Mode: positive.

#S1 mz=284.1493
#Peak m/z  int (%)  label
130.0652  33  C9H8N+
182.0811  7  C9H12NO3+
196.0967  16  C10H14NO3+
198.0761  5  C9H12NO4+
200.0699  3
215.0946  12  C13H13NO2+•
218.0815  13  C12H12NO3+
221.1042  6
233.1043  25  C13H15NO3+•
236.1280  20  C13H18NO3+
248.1019  4
248.1279  82  C14H18NO3+
266.1386  100  C14H20NO4+
284.1488  46  C14H22NO5+ precursor
Annotation: C14H22NO5+; most likely C14H21NO5 as [M+H]+. No structure assigned. Estimated probability 0.97. RT 3.9 min.

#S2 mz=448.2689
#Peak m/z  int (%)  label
97.1018  10  C7H13+
109.1015  47  C8H13+
123.1171  12  C9H15+
125.0962  17  C8H13O+
182.0812  100  C9H12NO3+
212.0917  34  C10H14NO4+
250.1442  9  C14H20NO3+
266.1386  77  C14H20NO4+
306.1698  18  C17H24NO4+
334.1653  9  C18H24NO5+
352.1773  9  C18H26NO6+
375.1983  12
430.2568  14
448.2690  97  C25H38NO6+ precursor
Annotation: Best ion formula, uncertain: C25H38NO6+. May be an in-source fragment. Estimated probability 0.76. RT 6.4 min.

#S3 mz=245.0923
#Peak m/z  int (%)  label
105.0703  23  C8H9+
119.0858  2
120.0806  3
130.0652  2
145.0763  3
157.0761  8  C10H9N2+
158.0838  2
162.9067  2
185.0710  100  C11H9N2O+
186.0783  2
188.0703  4  C11H10NO2+
213.0661  6  C12H9N2O2+
217.0971  17  C12H13N2O2+
245.0920  18  C13H13N2O3+ precursor
Annotation: C13H13N2O3+; most likely C13H12N2O3 as [M+H]+. No structure assigned. Estimated probability 0.76. RT 6.2 min.

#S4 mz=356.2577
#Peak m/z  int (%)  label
81.0703  34  C6H9+
157.1011  81  C12H13+
158.1172  46  C8H16NO2+
159.1169  37  C12H15+
171.1166  50  C13H15+
185.1324  36  C14H17+
197.1324  58  C15H17+
199.1481  55  C15H19+
209.1323  30  C16H17+
211.1484  42  C16H19+
223.1479  48  C17H19+
237.1647  31  C18H21+
279.2105  100  C21H27+
338.2475  53  C23H32NO+
Annotation: Level 4: C23H34NO2+. RT 6.6 min.

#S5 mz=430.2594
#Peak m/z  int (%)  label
85.0654  12  C5H9O+
109.1016  14  C8H13+
182.0811  100  C9H12NO3+
183.0891  10  C9H13NO3+•
206.0812  12  C11H12NO3+
208.0971  13  C11H14NO3+
222.1129  11  C12H16NO3+
288.1588  28  C17H22NO3+
306.7430  12
306.7721  12
316.1540  13  C18H22NO4+
346.2016  85  C20H28NO4+
412.2473  37  C25H34NO4+
430.2581  45  C25H36NO5+ precursor
Annotation: Composition C25H36NO5+; not identified further. Estimated probability 0.99. RT 6.7 min.

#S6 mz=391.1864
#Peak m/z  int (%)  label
81.0340  7  C5H5O+
90.9772  6
99.0444  4
149.0234  19  C8H5O3+
167.0335  2
186.1149  2
241.1329  6  C15H17N2O+
242.1049  22  C14H14N2O2+•
257.1283  100  C15H17N2O2+
281.9053  3
355.1625  1
358.1518  1
373.1758  37  C20H25N2O5+
391.1862  93  C20H27N2O6+ precursor
Annotation: C20H27N2O6+; most likely C20H26N2O6 as [M+H]+. No structure assigned. Estimated probability 0.77. RT 4.6 min.

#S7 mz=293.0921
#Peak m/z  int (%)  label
80.9484  3
85.1015  2
98.0901  1
104.9159  1
149.0233  25  C8H5O3+
181.0489  2
205.0760  27  C14H9N2+
209.1177  2
228.9194  2
233.0710  38  C15H9N2O+
237.1121  4
251.0813  100  C15H11N2O2+
279.0764  91  C16H11N2O3+
293.0918  54  C17H13N2O3+ precursor
Annotation: C17H13N2O3+; most likely C17H12N2O3 as [M+H]+. No structure assigned. Estimated probability 0.98. RT 6.3 min.
Candidates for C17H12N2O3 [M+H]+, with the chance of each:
- methyl 1-(furan-3-yl)-9H-pyrido[3,4-b]indole-3-carboxylate, COC(=O)c1cc2c([nH]c3ccccc32)c(-c2ccoc2)n1 38%
- methyl 1-(furan-2-yl)-9H-pyrido[3,4-b]indole-3-carboxylate, COC(=O)c1cc2c([nH]c3ccccc32)c(-c2ccco2)n1 21%
- something else 41%

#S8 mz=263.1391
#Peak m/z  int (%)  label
91.0547  5  C7H7+
117.0702  10  C9H9+
120.0809  9  C8H10N+
144.0808  11  C10H10N+
145.0648  18  C10H9O+
162.0913  100  C10H12NO+
174.0912  4
186.0915  12  C12H12NO+
203.1175  4  C12H15N2O+
204.0480  7
204.1019  30  C12H14NO2+
221.1290  5  C12H17N2O2+
237.9086  3
245.1282  10  C14H17N2O2+
Annotation: Composition C14H19N2O3+; not identified further. Estimated probability 0.99. RT 3.6 min.

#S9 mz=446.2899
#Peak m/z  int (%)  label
168.0657  9  C8H10NO3+
182.0812  100  C9H12NO3+
183.0888  10
196.0971  11  C10H14NO3+
208.0962  11  C11H14NO3+
236.1281  14  C13H18NO3+
290.1749  37  C17H24NO3+
308.1851  8  C17H26NO4+
318.1701  18  C18H24NO4+
330.2063  19  C20H28NO3+
336.1805  12  C18H26NO5+
348.2177  12  C20H30NO4+
428.2798  20  C26H38NO4+
446.2905  67  C26H40NO5+ precursor
Annotation: Composition C26H40NO5+; not identified further. Estimated probability 1.00. RT 6.7 min.

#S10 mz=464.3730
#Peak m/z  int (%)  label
85.1017  33  C6H13+
127.1117  11  C8H15O+
149.0234  100  C8H5O3+
182.0813  85  C9H12NO3+
183.0889  17  C9H13NO3+•
208.0962  13  C11H14NO3+
236.1283  17  C13H18NO3+
290.1759  10
306.7744  12
306.8038  23
306.8341  13
334.2370  18  C20H32NO3+
428.2795  18
446.2958  46
Annotation: Composition C28H50NO4+; not identified further. Likely class: Benzene and substituted derivatives. Estimated probability 0.93. RT 6.0 min.

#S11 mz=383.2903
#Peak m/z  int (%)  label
80.9485  4
96.0449  3
121.1015  17  C9H13+
125.0597  3
134.0964  12  C9H12N+
148.1117  12  C10H14N+
149.0961  14  C10H13O+
166.1227  11  C10H16NO+
167.1068  23  C10H15O2+
176.1071  22  C11H14NO+
194.1176  100  C11H16NO2+
212.1281  63  C11H18NO3+
254.1384  6  C13H20NO4+
324.2541  8  C19H34NO3+
Annotation: C21H39N2O4+; most likely C21H35NO4 as [M+NH4]+. No structure assigned. Estimated probability 0.98. RT 7.0 min.

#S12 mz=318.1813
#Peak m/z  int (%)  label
84.0813  17  C5H10N+
91.0548  3
112.0759  4  C6H10NO+
120.0810  9  C8H10N+
126.0915  9  C7H12NO+
129.1020  5  C6H13N2O+
130.0650  3
175.0864  10  C10H11N2O+
203.0816  5  C11H11N2O2+
231.1489  13  C14H19N2O+
258.1599  6  C15H20N3O+
259.1440  100  C15H19N2O2+
276.1705  54  C15H22N3O2+
318.1812  62  C17H24N3O3+ precursor
Annotation: Composition C17H24N3O3+; not identified further. Likely class: Carboxylic acids and derivatives. Estimated probability 1.00. RT 3.3 min.

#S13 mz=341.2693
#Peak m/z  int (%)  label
81.0705  62  C6H9+
95.0860  62  C7H11+
107.0860  38  C8H11+
109.1015  100  C8H13+
119.0856  21  C9H11+
121.1013  27  C9H13+
123.1170  28  C9H15+
133.1012  23  C10H13+
135.1168  28  C10H15+
147.1167  21  C11H15+
149.1324  24  C11H17+
161.1323  24  C12H17+
189.1638  22
323.2593  31  C20H35O3+
Annotation: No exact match. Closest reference: FA 20:2 ([M+H]+ 309.2788), shifted by +31.9898 (+O2). So [M+H]+ of C20H36O4. Suggests two more oxygens. The scaffold is a hypothesis. RT 6.5 min.

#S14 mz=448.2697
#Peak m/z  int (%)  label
85.0654  9  C5H9O+
95.0498  21  C6H7O+
107.0858  14  C8H11+
168.0657  9  C8H10NO3+
182.0812  100  C9H12NO3+
183.0888  11  C9H13NO3+•
252.1230  10  C13H18NO4+
306.1693  18  C17H24NO4+
328.1911  9  C20H26NO3+
334.1665  14  C18H24NO5+
346.2010  18  C20H28NO4+
412.2475  11  C25H34NO4+
430.2584  20  C25H36NO5+
448.2688  98  C25H38NO6+ precursor
Annotation: C25H38NO6+; most likely C25H37NO6 as [M+H]+. No structure assigned. Estimated probability 0.87. RT 4.5 min.

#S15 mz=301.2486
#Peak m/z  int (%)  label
81.0704  6  C6H9+
85.0653  4  C5H9O+
98.0968  44  C6H12N+
99.0809  2
102.0917  3
114.0916  4  C6H12NO+
116.1072  30  C6H14NO+
182.1538  33  C11H20NO+
199.1803  13  C11H23N2O+
200.1643  9  C11H22NO2+
217.1909  22  C11H25N2O2+
283.2377  100  C16H31N2O2+
301.2482  21  C16H33N2O3+ precursor
Annotation: Composition C16H33N2O3+; not identified further. Estimated probability 1.00. RT 4.2 min.

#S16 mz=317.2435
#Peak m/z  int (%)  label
79.0547  5  C6H7+
96.0812  33  C6H10N+
102.0916  10  C5H12NO+
114.0916  64  C6H12NO+
126.0914  8  C7H12NO+
131.1178  6  C6H15N2O+
180.1383  15
197.1647  27  C11H21N2O+
198.1488  46  C11H20NO2+
215.1753  82  C11H23N2O2+
233.1862  6  C11H25N2O3+
281.2221  100  C16H29N2O2+
299.2325  86  C16H31N2O3+
317.2432  19  C16H33N2O4+ precursor
Annotation: C16H33N2O4+; most likely C16H32N2O4 as [M+H]+. No structure assigned. Estimated probability 0.99. RT 3.7 min.

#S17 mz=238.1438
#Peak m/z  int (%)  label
91.0547  6  C7H7+
117.0701  5  C9H9+
120.0810  100  C8H10N+
134.0964  5  C9H12N+
143.0855  23  C11H11+
160.1121  15  C11H14N+
161.0959  13  C11H13O+
162.0913  23  C10H12NO+
178.1226  52  C11H16NO+
196.1334  9  C11H18NO2+
202.1232  2
214.9233  2
220.1332  27  C13H18NO2+
238.1438  13  C13H20NO3+ precursor
Annotation: C13H20NO3+; most likely C13H19NO3 as [M+H]+. No structure assigned. Likely class: Benzene and substituted derivatives. Estimated probability 0.98. RT 3.5 min.
Candidates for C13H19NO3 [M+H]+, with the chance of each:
- CC(=O)NC(Cc1ccccc1)C(O)C(C)O (in silico) 15%
- something else 85%

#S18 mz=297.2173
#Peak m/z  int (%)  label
85.0653  10  C5H9O+
90.9771  23
94.0656  17  C6H8N+
111.0920  12  C6H11N2+
112.0760  56  C6H10NO+
129.1024  9  C6H13N2O+
178.1227  26  C11H16NO+
195.1492  44  C11H19N2O+
196.1332  31  C11H18NO2+
213.1597  100  C11H21N2O2+
232.9282  12
250.9386  7
279.2065  41  C16H27N2O2+
297.2172  30  C16H29N2O3+ precursor
Annotation: Composition C16H29N2O3+; not identified further. Estimated probability 0.99. RT 4.3 min.

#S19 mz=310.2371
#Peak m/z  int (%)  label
93.0704  12  C7H9+
95.0859  16  C7H11+
107.0859  53  C8H11+
109.1015  30  C8H13+
119.0858  100  C9H11+
121.1013  43  C9H13+
133.1012  31  C10H13+
135.1168  23  C10H15+
159.1168  61  C12H15+
161.1325  69  C12H17+
173.1325  48
187.1483  15
215.1790  20  C16H23+
275.2012  12  C18H27O2+
Annotation: Composition C18H32NO3+; not identified further. Estimated probability 1.00. RT 6.4 min.

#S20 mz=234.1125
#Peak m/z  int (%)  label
84.0449  34  C4H6NO+
91.0547  20  C7H7+
103.0546  4
129.0699  42  C10H9+
131.0492  9  C9H7O+
145.0647  23  C10H9O+
146.0965  5  C10H12N+
156.0810  4  C11H10N+
157.0648  100  C11H9O+
174.0913  62  C11H12NO+
175.0753  57  C11H11O2+
192.1016  4  C11H14NO2+
216.1018  37  C13H14NO2+
234.1124  28  C13H16NO3+ precursor
Annotation: Composition C13H16NO3+; not identified further. Estimated probability 1.00. RT 3.2 min.

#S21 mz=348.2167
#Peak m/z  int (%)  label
90.9771  7
93.0704  5  C7H9+
107.0859  5  C8H11+
147.1165  13  C11H15+
168.0657  7  C8H10NO3+
182.0812  99  C9H12NO3+
221.1044  5
222.1129  9  C12H16NO3+
236.1277  10  C13H18NO3+
255.8805  6
283.8730  7
288.1593  10  C17H22NO3+
306.8058  6
330.2061  100  C20H28NO3+
Annotation: C20H30NO4+; most likely C20H29NO4 as [M+H]+. No structure assigned. Estimated probability 0.99. RT 6.3 min.

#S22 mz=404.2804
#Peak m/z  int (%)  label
85.0653  21  C5H9O+
95.0860  17  C7H11+
109.1015  9  C8H13+
119.0858  8  C9H11+
133.1010  5  C10H13+
153.0782  11  C8H11NO2+•
154.0859  6  C8H12NO2+
194.1175  7  C11H16NO2+
236.1281  11  C13H18NO3+
302.2109  20  C19H28NO2+
320.2216  17  C19H30NO3+
368.2587  29  C24H34NO2+
386.2687  100  C24H36NO3+
404.2794  16  C24H38NO4+ precursor
Annotation: Best formula C24H37NO4 as [M+H]+; not identified further. RT 5.3 min.

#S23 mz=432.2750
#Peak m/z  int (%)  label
85.0653  12  C5H9O+
95.0859  14  C7H11+
119.0858  6  C9H11+
182.0811  28  C9H12NO3+
183.0886  7
212.0916  13  C10H14NO4+
222.1122  6  C12H16NO3+
224.0914  14  C11H14NO4+
252.1224  8  C13H18NO4+
330.2062  7  C20H28NO3+
348.2174  4  C20H30NO4+
396.2525  6  C25H34NO3+
414.2635  100  C25H36NO4+
432.2740  46  C25H38NO5+ precursor
Annotation: C25H38NO5+; most likely C25H37NO5 as [M+H]+. No structure assigned. Likely class: Prenol lipids. Estimated probability 0.96. RT 5.1 min.

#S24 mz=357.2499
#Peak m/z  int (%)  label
111.0919  18  C6H11N2+
112.0760  58  C6H10NO+
129.1025  18  C6H13N2O+
137.0710  19  C7H9N2O+
154.0975  68  C7H12N3O+
155.0814  20  C7H11N2O2+
195.1492  29  C11H19N2O+
196.1332  26  C11H18NO2+
213.1596  100  C11H21N2O2+
238.1548  26  C12H20N3O2+
239.1388  56  C12H19N2O3+
256.1654  86  C12H22N3O3+
279.2065  30  C16H27N2O2+
297.2172  63  C16H29N2O3+
Annotation: C17H33N4O4+; most likely C17H32N4O4 as [M+H]+. No structure assigned. Estimated probability 0.76. RT 3.9 min.

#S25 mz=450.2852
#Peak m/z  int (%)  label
135.1167  4  C10H15+
168.0653  5  C8H10NO3+
182.0811  49  C9H12NO3+
183.0888  6  C9H13NO3+•
196.0966  4  C10H14NO3+
208.0967  7  C11H14NO3+
280.1540  4  C15H22NO4+
290.1746  8  C17H24NO3+
318.1698  6  C18H24NO4+
318.2065  9  C19H28NO3+
320.2215  6  C19H30NO3+
414.2635  18  C25H36NO4+
432.2741  46  C25H38NO5+
450.2846  100  C25H40NO6+ precursor
Annotation: Composition C25H40NO6+; not identified further. Estimated probability 1.00. RT 5.6 min.

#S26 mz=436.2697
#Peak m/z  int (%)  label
81.0705  9  C6H9+
85.1018  21  C6H13+
149.0234  50  C8H5O3+
168.0657  9  C8H10NO3+
182.0812  100  C9H12NO3+
183.0889  8
208.0970  9  C11H14NO3+
236.1285  7  C13H18NO3+
290.1751  47  C17H24NO3+
316.1904  7  C19H26NO3+
318.1696  30  C18H24NO4+
334.2006  9  C19H28NO4+
400.2485  62  C24H34NO4+
418.2588  57  C24H36NO5+
Annotation: C24H38NO6+; most likely C24H37NO6 as [M+H]+. No structure assigned. Estimated probability 0.99. RT 5.7 min.

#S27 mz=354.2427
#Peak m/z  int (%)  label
107.0859  54  C8H11+
119.0858  22  C9H11+
157.1011  32  C12H13+
169.1010  28  C13H13+
171.1167  36  C13H15+
183.1168  35  C14H15+
195.1169  31  C15H15+
197.1327  35  C15H17+
207.1167  29  C16H15+
209.1324  56  C16H17+
221.1322  53  C17H17+
223.1479  32  C17H19+
235.1480  36  C18H19+
277.1950  100  C21H25+
Annotation: Composition C23H32NO2+; not identified further. Estimated probability 1.00. RT 6.0 min.

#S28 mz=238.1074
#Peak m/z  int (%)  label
162.0549  5  C9H8NO2+
163.0631  2
173.9790  1
176.0701  3  C10H10NO2+
180.0655  10  C9H10NO3+
181.0731  6  C9H11NO3+•
187.0621  3
190.0509  1
196.0968  42  C10H14NO3+
197.1282  2
205.0734  10  C11H11NO3+•
208.0614  4  C10H10NO4+
223.0840  7  C11H13NO4+•
238.1072  100  C12H16NO4+ precursor
Annotation: Composition C12H16NO4+; not identified further. Likely class: Quinolines and derivatives. Estimated probability 0.99. RT 5.3 min.

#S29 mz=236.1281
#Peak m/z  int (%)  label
91.0547  7  C7H7+
99.0444  30  C5H7O2+
120.0809  100  C8H10N+
131.0853  2
150.0911  5  C9H12NO+
158.0965  7  C11H12N+
159.0807  3
162.0912  31  C10H12NO+
176.1069  68  C11H14NO+
177.0908  8  C11H13O2+
194.1178  2
200.1069  3
218.1173  15  C13H16NO2+
236.1283  6  C13H18NO3+ precursor
Annotation: C13H18NO3+; most likely C13H17NO3 as [M+H]+. No structure assigned. Estimated probability 0.94. RT 3.8 min.
Candidates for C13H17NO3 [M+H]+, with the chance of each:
- N-[(2S,3S)-3-hydroxy-4-oxo-1-phenylpentan-2-yl]acetamide, CC(=O)NC(Cc1ccccc1)C(O)C(C)=O 25%
- something else 75%

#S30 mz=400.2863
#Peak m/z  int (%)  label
85.0654  41  C5H9O+
161.1326  14  C12H17+
165.0784  15  C9H11NO2+•
167.0942  44  C9H13NO2+•
192.1025  16  C11H14NO2+
206.1173  16  C12H16NO2+
207.1253  81  C12H17NO2+•
208.1334  23  C12H18NO2+
220.1334  14  C13H18NO2+
239.1153  18
315.2190  14  C20H29NO2+•
316.2266  63  C20H30NO2+
382.2748  50  C25H36NO2+
400.2845  100  C25H38NO3+ precursor
Annotation: C25H38NO3+; most likely C25H37NO3 as [M+H]+. No structure assigned. Estimated probability 0.93. RT 6.4 min.

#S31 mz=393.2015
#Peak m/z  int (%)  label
81.0340  4
90.9771  3
99.0443  2
140.0323  2
170.0790  2
243.1494  4
259.1441  100  C15H19N2O2+
306.7568  4
306.7909  5
306.8193  2
375.1912  30  C20H27N2O5+
393.2020  79  C20H29N2O6+ precursor
Annotation: C20H29N2O6+; most likely C20H28N2O6 as [M+H]+. No structure assigned. Estimated probability 0.98. RT 4.5 min.
Candidates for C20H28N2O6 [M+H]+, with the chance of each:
- Hunanamycin A, Cc1cc2c3c(c1C)C(C)(C)CCn3c(=O)c(=O)n2CC(O)C(O)C(O)CO 49%
- Cc1cc2nc(OCC(O)C(O)C(O)CO)c(=O)n3c2c(c1C)C(C)(C)CC3 17%
- something else 34%

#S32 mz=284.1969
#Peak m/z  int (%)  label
84.0813  10  C5H10N+
86.0970  6  C5H12N+
112.0759  5  C6H10NO+
126.0915  13  C7H12NO+
141.1020  10  C7H13N2O+
197.1646  13  C11H21N2O+
224.1754  5  C12H22N3O+
225.1597  100  C12H21N2O2+
242.1861  56  C12H24N3O2+
249.1013  9
256.2012  4  C13H26N3O2+
266.1865  4  C14H24N3O2+
267.1136  9
284.1967  79  C14H26N3O3+ precursor
Annotation: C14H26N3O3+; most likely C14H25N3O3 as [M+H]+. No structure assigned. Estimated probability 0.72. RT 3.2 min.
Candidates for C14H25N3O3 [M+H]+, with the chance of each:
- CC(=O)NCCCCC1NC(=O)C(CC(C)C)NC1=O (in silico) 13%
- something else 87%

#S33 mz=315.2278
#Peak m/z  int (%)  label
84.0812  2
85.0653  8  C5H9O+
94.0655  12  C6H8N+
95.0495  4  C6H7O+
102.0916  3
111.0919  10  C6H11N2+
112.0759  44  C6H10NO+
129.1022  7  C6H13N2O+
178.1225  20
195.1491  38  C11H19N2O+
196.1331  25  C11H18NO2+
213.1596  100  C11H21N2O2+
279.2065  39  C16H27N2O2+
297.2169  45  C16H29N2O3+
Annotation: C16H31N2O4+; most likely C16H30N2O4 as [M+H]+. No structure assigned. Estimated probability 0.98. RT 4.2 min.
Candidates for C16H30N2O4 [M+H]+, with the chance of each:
- CC(C)CC(=O)NCC1CCC(NC(=O)CC(C)C)C(O)O1 15%
- something else 85%

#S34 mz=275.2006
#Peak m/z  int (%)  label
95.0860  21  C7H11+
107.0859  38  C8H11+
109.1015  55  C8H13+
119.0858  34  C9H11+
121.1013  36  C9H13+
123.1169  27  C9H15+
133.1012  31  C10H13+
135.1168  22  C10H15+
159.1168  92  C12H15+
161.1324  39  C12H17+
173.1325  80  C13H17+
187.1481  21  C14H19+
215.1793  53  C16H23+
275.2004  100  C18H27O2+ precursor
Annotation: Composition C18H27O2+; not identified further. Estimated probability 1.00. RT 6.4 min.

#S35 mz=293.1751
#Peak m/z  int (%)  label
85.1020  6  C6H13+
149.0234  100  C8H5O3+
153.0544  2
163.0394  1
167.0344  2
181.0497  7  C9H9O4+
191.1067  3
209.1177  7  C12H17O3+
219.1018  2
237.1123  21  C13H17O4+
293.1745  32  C17H25O4+ precursor
Annotation: C17H25O4+; most likely C17H24O4 as [M+H]+. No structure assigned. Estimated probability 0.87. RT 6.7 min.

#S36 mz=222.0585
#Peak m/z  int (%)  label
79.8876  1
87.0445  8  C4H7O2+
111.9686  5
119.0707  1
121.0647  1  C8H9O+
129.9784  1
139.9632  5
146.0601  2  C9H8NO+
157.9740  4
173.0477  1
174.0550  17  C10H8NO2+
189.0240  1
207.0348  29  C10H9NO2S+•
222.0582  100  C11H12NO2S+ precursor
Annotation: C11H12NO2S+; most likely C11H11NO2S as [M+H]+. No structure assigned. Estimated probability 0.72. RT 3.9 min.

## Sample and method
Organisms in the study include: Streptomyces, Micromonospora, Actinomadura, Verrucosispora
MS platform: Q Exactive
Sample: extract: ethyl acetate; medium: medium A1; method: Q Exactive, C18, positive mode; time: 7 days; material: bacterial culture crude extract; strain: PTE-057
Dataset: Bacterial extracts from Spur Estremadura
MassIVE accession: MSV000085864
